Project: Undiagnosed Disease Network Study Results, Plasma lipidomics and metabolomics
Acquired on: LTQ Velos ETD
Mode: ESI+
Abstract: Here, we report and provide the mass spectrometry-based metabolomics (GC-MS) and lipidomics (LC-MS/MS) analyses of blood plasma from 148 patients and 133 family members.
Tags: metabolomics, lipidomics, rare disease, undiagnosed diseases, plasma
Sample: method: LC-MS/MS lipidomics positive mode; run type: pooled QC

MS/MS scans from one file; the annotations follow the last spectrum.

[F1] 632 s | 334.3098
334.310:1.00[precursor] 317.284:0.79[C22H37O+ (NH3 lost)] 109.101:0.13[C8H13+] 299.273:0.12[C22H35+ (H2O + NH3 lost)] 123.117:0.11[C9H15+] 95.085:0.11[C7H11+] 137.132:0.08[C10H17+] 149.133:0.06[C11H17+] 135.117:0.05[C10H15+] 151.148:0.05[C11H19+] 121.101:0.04[C9H13+] 289.289:0.04[C21H37+ (CH3NO lost)] 163.149:0.03[C12H19+] 226.217:0.03[C14H28NO+]
[F2] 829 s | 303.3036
303.305:1.00[precursor] 135.117:0.20[C10H15+] 149.133:0.16[C11H17+] 121.101:0.13[C9H13+] 163.148:0.10[C12H19+] 95.085:0.08[C7H11+] 109.101:0.06[C8H13+] 177.164:0.06[C13H21+] 107.085:0.06[C8H11+] 191.180:0.05[C14H23+] 123.117:0.04[C9H15+] 247.242:0.04[C18H31+ (C4H8 lost)] 205.195:0.04[C15H25+ (C7H14 lost)] 233.227:0.04[C17H29+ (C5H10 lost)]
[F3] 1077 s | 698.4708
655.459:1.00[C36H66NO7P+•] 557.457:0.36[C36H61O4+] 163.962:0.11 575.479:0.05 535.473:0.04
[F4] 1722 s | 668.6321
369.350:1.00[C27H45+] 659.750:0.11 651.714:0.06 650.651:0.03 311.309:0.02

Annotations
F1 (334.3098): Composition C22H40NO+; not identified further. Confidence 1.00.
F2 (303.3036): Composition C22H39+; not identified further. Possibly formed in the source.
F3 (698.4708): PE 33:4, C38H68NO8P, [M+H]+; phosphatidylethanolamine by its class-specific fragments. Only the total of carbons and double bonds is known.
F4 (668.6321): Fragments are those of a cholesteryl ester. Mass fits CE 18:1, C45H78O2, as [M+NH4]+.
